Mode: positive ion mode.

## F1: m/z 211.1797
- 71.0851 (6) <C5H11+>
- 96.0803 (5) <C6H10N+>
- 99.0800 (9) <C6H11O+>
- 113.1069 (100) <C6H13N2+ loss of C6H10O>
- 114.1101 (3)
- 211.1799 (93) <precursor>
Result: Ion C12H23N2O+, likely [M+H]+ of C12H22N2O; structure open. Confidence 0.92. RT = 362 s.
Possible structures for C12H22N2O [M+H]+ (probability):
N-(5-cyanopentyl)hexanamide, CCCCCC(=O)NCCCCCC#N (34%)
CC(C)(C)CC(=O)N1CCC2CNCC21 (4%)
N-(cyclohexylideneamino)hexanamide, CCCCCC(=O)NN=C1CCCCC1 (4%)
something else (58%)

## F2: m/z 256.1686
- 91.0536 (4)
- 167.0849 (100) <C13H11+ loss of C4H11NO>
- 256.1672 (53) <precursor>
Result: The ion is C17H22NO+. Class: Benzene and substituted derivatives. Confidence 1.00. RT = 343 s

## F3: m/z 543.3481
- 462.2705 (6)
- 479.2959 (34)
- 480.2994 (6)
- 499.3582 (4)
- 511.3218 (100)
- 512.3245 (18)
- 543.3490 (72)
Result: Not annotated. RT = 371 s

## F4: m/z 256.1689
- 167.0850 (100) <C13H11+ loss of C4H11NO>
- 256.1667 (38) <precursor>
Result: The ion is C17H22NO+. Class: Benzene and substituted derivatives. Confidence 1.00. RT = 322 s

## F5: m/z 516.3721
- 59.0467 (9)
- 59.0496 (47) <C3H7O+>
- 73.0282 (6) <C3H5O2+>
- 87.0437 (8) <C4H7O2+>
- 89.0592 (58) <C4H9O2+>
- 101.0592 (22) <C5H9O2+>
- 103.0748 (100) <C5H11O2+>
- 115.0748 (13) <C6H11O2+>
- 117.0903 (37) <C6H13O2+>
- 133.0851 (24) <C6H13O3+>
- 147.1010 (44) <C7H15O3+>
- 161.1166 (29) <C8H17O3+>
- 175.1322 (5) <C9H19O3+>
- 184.0724 (5)
- 205.1425 (12) <C10H21O4+>
- 218.2749 (4)
- 219.1586 (10) <C11H23O4+>
- 270.9809 (4)
- 306.2266 (4)
- 365.9910 (6)
- 452.2109 (4)
- 508.1540 (4)
Result: Ion C24H54NO10+, likely [M+NH4]+ of C24H50O10; structure open. Class: Organooxygen compounds. Confidence 0.95. RT = 360 s

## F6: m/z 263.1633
- 147.0800 (6) <C10H11O+>
- 161.1321 (5) <C12H17+>
- 203.1424 (6) <C14H19O+ loss of C2H4O2>
- 217.1580 (30) <C15H21O+ loss of CH2O2>
- 218.1613 (2)
- 221.1528 (4) <C14H21O2+ loss of C2H2O>
- 245.1206 (2)
- 245.1529 (53) <C16H21O2+ loss of H2O>
- 246.1568 (4)
- 263.1631 (100) <precursor>
Result: The ion is C16H23O3+. Confidence 1.00. RT = 313 s

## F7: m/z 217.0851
- 143.0849 (1)
- 145.0644 (3) <C10H9O+ loss of C3H4O2>
- 147.0801 (10) <C10H11O+ loss of C3H2O2>
- 149.0593 (3) <C9H9O2+ loss of C4H4O>
- 157.0644 (8) <C11H9O+ loss of C2H4O2>
- 171.0801 (13) <C12H11O+ loss of CH2O2>
- 173.0592 (1) <C11H9O2+ loss of C2H4O>
- 175.0749 (11) <C11H11O2+ loss of C2H2O>
- 189.0907 (1) <C12H13O2+ loss of CO>
- 199.0749 (27) <C13H11O2+ loss of H2O>
- 200.0785 (2)
- 217.0854 (100) <precursor>
Result: The ion is C13H13O3+. Confidence 1.00. RT = 309 s

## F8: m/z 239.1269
- 99.0435 (86) <C5H7O2+>
- 123.0799 (40) <C8H11O+>
- 167.0698 (17) <C9H11O3+ loss of C4H8O>
- 179.1060 (50) <C11H15O2+ loss of C2H4O2>
- 193.1216 (16) <C12H17O2+ loss of CH2O2>
- 211.0739 (11)
- 239.1275 (100) <precursor>
Result: The ion is C13H19O4+. Confidence 0.92. RT = 355 s.
Possible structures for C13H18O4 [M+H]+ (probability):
3-(carboxymethyl)adamantane-1-carboxylic acid, O=C(O)CC12CC3CC(C1)CC(C(=O)O)(C3)C2 (12%)
2-(2-cyclohexa-1,5-dien-1-yloxyethoxy)ethyl prop-2-enoate, C=CC(=O)OCCOCCOC1=CCCC=C1 (3%)
something else (85%)

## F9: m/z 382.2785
- 57.0339 (3)
- 59.0465 (7)
- 59.0495 (40) <C3H7O+>
- 97.0641 (13) <C6H9O+>
- 113.0592 (7) <C6H9O2+>
- 115.0748 (100) <C6H11O2+>
- 117.0905 (72) <C6H13O2+>
- 119.0484 (7) <C8H7O+>
- 173.9494 (3)
- 175.1327 (21) <C9H19O3+>
- 190.1064 (3)
- 207.8637 (3)
- 231.0964 (6)
- 233.0793 (4)
- 233.1740 (5) <C12H25O4+>
- 270.3142 (3)
- 322.1374 (5)
- 322.1710 (6)
- 354.1367 (4)
- 364.1161 (5)
- 364.1837 (5)
Result: Ion C18H40NO7+, likely [M+NH4]+ of C18H36O7; structure open. Class: Organooxygen compounds. Confidence 0.96. RT = 353 s

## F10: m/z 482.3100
- 130.0648 (3)
- 186.1119 (100) <C9H16NO3+>
- 230.1379 (8) <C11H20NO4+>
- 252.1587 (3)
- 446.2883 (4) <C26H40NO5+ loss of 2 H2O>
- 464.2989 (28) <C26H42NO6+ loss of H2O>
- 482.3109 (18) <precursor>
Result: The ion is C26H44NO7+. Confidence 0.99. RT = 384 s

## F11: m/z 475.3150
- 95.0851 (2) <C7H11+>
- 110.0959 (1) <C7H12N+>
- 123.0800 (1) <C8H11O+>
- 140.1066 (1) <C8H14NO+>
- 154.0856 (1) <C8H12NO2+>
- 155.1061 (1) <C9H15O2+>
- 180.1012 (2) <C10H14NO2+>
- 197.1283 (2) <C10H17N2O2+>
- 229.1572 (4) <C16H21O+>
- 247.1687 (4) <C16H23O2+>
- 276.1951 (6) <C17H26NO2+>
- 277.1990 (1)
- 295.2005 (1) <C16H27N2O3+>
- 309.2166 (4) <C17H29N2O3+>
- 323.2322 (3) <C18H31N2O3+>
- 411.3002 (1) <C26H39N2O2+ loss of CH2O2 + H2O>
- 429.3121 (1)
- 439.2952 (1) <C27H39N2O3+ loss of 2 H2O>
- 447.3208 (1) <C26H43N2O4+ loss of CO>
- 457.3050 (13) <C27H41N2O4+ loss of H2O>
- 458.3082 (5)
- 475.3161 (100) <precursor>
Result: The ion is C27H43N2O5+. Confidence 0.99. RT = 399 s

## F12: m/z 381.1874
- 115.0750 (4) <C6H11O2+>
- 123.0412 (4) <C5H8NaO2+>
- 123.0800 (3) <C8H11O+>
- 177.0884 (6) <C9H14NaO2+>
- 179.0674 (3) <C8H12NaO3+>
- 179.1038 (35) <C9H16NaO2+>
- 181.0840 (3)
- 193.0830 (3) <C9H14NaO3+>
- 209.0779 (57) <C9H14NaO4+>
- 223.0935 (38) <C10H16NaO4+>
- 233.1506 (13) <C13H22NaO2+>
- 251.1234 (3)
- 263.1252 (3) <C13H20NaO4+>
- 275.1613 (4) <C15H24NaO3+>
- 293.1392 (3)
- 293.1688 (3)
- 303.1559 (5) <C16H24NaO4+ loss of C2H6O3>
- 307.1508 (6) <C15H24NaO5+ loss of C3H6O2>
- 321.1655 (19) <C16H26NaO5+ loss of C2H4O2>
- 349.1587 (3)
- 363.1756 (4) <C18H28NaO6+ loss of H2O>
- 381.1850 (100) <precursor>
Result: Ion C18H30NaO7+, likely [M+Na]+ of C18H30O7; structure open. Confidence 0.97. RT = 365 s

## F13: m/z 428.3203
- 59.0467 (21)
- 59.0498 (55) <C3H7O+>
- 87.0434 (24) <C4H7O2+>
- 89.0596 (5) <C4H9O2+>
- 99.0802 (6) <C6H11O+>
- 101.0591 (18) <C5H9O2+>
- 103.0748 (59) <C5H11O2+>
- 115.0746 (13) <C6H11O2+>
- 117.0904 (100) <C6H13O2+>
- 121.0861 (5) <C5H13O3+>
- 123.0413 (5)
- 133.0860 (6) <C6H13O3+>
- 147.1017 (8) <C7H15O3+>
- 152.0546 (9) <C4H10NO5+>
- 161.1166 (25) <C8H17O3+>
- 175.1322 (24) <C9H19O3+>
- 181.0831 (7)
- 183.0635 (5) <C9H11O4+>
- 212.1181 (5)
- 219.1586 (12) <C11H23O4+>
- 296.1555 (5)
- 396.1429 (6)
Result: Ion C20H46NO8+, likely [M+NH4]+ of C20H42O8; structure open. Class: Organooxygen compounds. Confidence 0.95. RT = 348 s.
Possible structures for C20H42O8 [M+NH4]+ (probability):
CC(O)COC(C)COC(C)COC(C)COC(C)COC(C)COCCO (in silico) (11%)
CC(CO)OCC(C)OCC(C)OCC(C)OCC(C)OCC(C)OCCO (in silico) (7%)
something else (82%)

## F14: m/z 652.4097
- 87.0436 (13) <C4H7O2+>
- 89.0591 (96) <C4H9O2+>
- 107.0696 (11)
- 131.0692 (6) <C6H11O3+>
- 133.0852 (100) <C6H13O3+>
- 151.0960 (3)
- 175.0947 (4)
- 177.1113 (22) <C8H17O4+>
Result: Formula C28H58O15, ion [M+NH4]+. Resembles HO-PEG14-OH (OCCOCCOCCOCCOCCOCCOCCOCCOCCOCCOCCOCCOCCOCCO) but not peak for peak; possibly an isomer. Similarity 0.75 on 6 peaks. RT = 258 s

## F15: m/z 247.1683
- 121.1007 (1) <C9H13+>
- 147.0798 (3) <C10H11O+>
- 173.0954 (1) <C12H13O+ loss of C4H10O>
- 173.1315 (2) <C13H17+ loss of C3H6O2>
- 174.1399 (2) <C13H18+•>
- 187.0744 (1)
- 187.1108 (3) <C13H15O+ loss of C3H8O>
- 187.1468 (1) <C14H19+ loss of C2H4O2>
- 188.1061 (2)
- 189.1267 (15) <C13H17O+ loss of C3H6O>
- 191.1057 (1) <C12H15O2+ loss of C4H8>
- 201.1264 (1) <C14H17O+ loss of C2H6O>
- 201.1632 (1) <C15H21+ loss of CH2O2>
- 203.1421 (1) <C14H19O+ loss of C2H4O>
- 205.0851 (1)
- 205.1199 (2)
- 205.1580 (1) <C14H21O+ loss of C2H2O>
- 219.1006 (1)
- 229.0853 (1)
- 229.1232 (2)
- 229.1577 (15) <C16H21O+ loss of H2O>
- 247.1673 (100) <precursor>
Result: The ion is C16H23O2+. Confidence 1.00. RT = 346 s

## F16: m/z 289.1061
- 133.0280 (33) <C8H5O2+>
- 137.0592 (100) <C8H9O2+>
- 138.0626 (6)
- 151.0385 (23) <C8H7O3+>
- 165.0541 (32) <C9H9O3+>
- 183.0910 (3)
- 289.1057 (25) <precursor>
Result: Ion C16H17O5+, likely [M+H]+ of C16H16O5; structure open. Class: Stilbenes. Confidence 0.99. RT = 330 s.
Possible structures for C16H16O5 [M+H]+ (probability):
1,2-bis(4-hydroxy-3-methoxyphenyl)ethanone, COc1cc(CC(=O)c2ccc(O)c(OC)c2)ccc1O (23%)
COc1ccc(C(=O)Cc2ccc(O)c(OC)c2)c(O)c1 (3%)
something else (74%)

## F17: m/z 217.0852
- 143.0851 (1)
- 145.0645 (4) <C10H9O+ loss of C3H4O2>
- 147.0801 (11) <C10H11O+ loss of C3H2O2>
- 149.0593 (3) <C9H9O2+ loss of C4H4O>
- 157.0644 (9) <C11H9O+ loss of C2H4O2>
- 171.0800 (16) <C12H11O+ loss of CH2O2>
- 173.0592 (2) <C11H9O2+ loss of C2H4O>
- 175.0749 (13) <C11H11O2+ loss of C2H2O>
- 181.0639 (1)
- 189.0906 (1)
- 199.0749 (27) <C13H11O2+ loss of H2O>
- 200.0785 (2)
- 217.0857 (100) <precursor>
Result: Ion C13H13O3+, likely [M+H]+ of C13H12O3; structure open. Confidence 0.86. RT = 376 s

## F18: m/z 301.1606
- 163.0721 (100) <C6H7N6+>
- 165.0877 (3)
- 177.0878 (12)
- 195.0983 (9) <C7H11N6O+>
- 207.0983 (7) <C8H11N6O+ loss of C3H10O3>
- 225.1087 (10) <C8H13N6O2+ loss of C3H8O2>
- 239.1242 (14) <C9H15N6O2+ loss of C2H6O2>
- 301.1577 (11) <precursor>
Result: Ion C11H21N6O4+, likely [M+H]+ of C11H20N6O4; structure open. Confidence 0.94. RT = 260 s.
Possible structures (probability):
COCNc1nc(N(CO)COC)nc(N(CO)COC)n1 as [M+H-H2O]+ (18%)
COCNc1nc(NC(C)=O)nc(N(COC)COC)n1 as [M+H]+ (7%)
COCN(CO)c1nc(NCO)nc(N(COC)COC)n1 as [M+H-H2O]+ (6%)
COCNc1nc(N(C)COC)nc(N(C=O)COC)n1 as [M+H]+ (4%)
something else (65%)

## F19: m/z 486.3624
- 57.0342 (5) <C3H5O+>
- 59.0467 (16)
- 59.0497 (59) <C3H7O+>
- 60.9897 (3)
- 87.0439 (5) <C4H7O2+>
- 101.0591 (10) <C5H9O2+>
- 101.0952 (4) <C6H13O+>
- 103.0748 (68) <C5H11O2+>
- 115.0751 (15) <C6H11O2+>
- 117.0905 (100) <C6H13O2+>
- 135.1012 (5) <C6H15O3+>
- 161.1166 (37) <C8H17O3+>
- 175.1322 (18) <C9H19O3+>
- 219.1572 (11)
- 233.1741 (6) <C12H25O4+>
- 479.9942 (5)
Result: Ion C23H52NO9+, likely [M+NH4]+ of C23H48O9; structure open. Class: Organooxygen compounds. Confidence 0.99. RT = 389 s

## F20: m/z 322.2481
- 192.1377 (19) <C12H18NO+>
- 209.1646 (6) <C12H21N2O+>
- 210.1483 (100) <C12H20NO2+>
- 211.1515 (8)
- 304.2378 (10) <C18H30N3O+ loss of H2O>
- 322.2478 (91) <precursor>
Result: Ion C18H32N3O2+, likely [M+H]+ of C18H31N3O2; structure open. Confidence 0.76. RT = 329 s

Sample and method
Source given for the study: environmental samples
Instrument: LTQ Orbitrap Elite
Material: sea spray aerosol on filter
Dataset: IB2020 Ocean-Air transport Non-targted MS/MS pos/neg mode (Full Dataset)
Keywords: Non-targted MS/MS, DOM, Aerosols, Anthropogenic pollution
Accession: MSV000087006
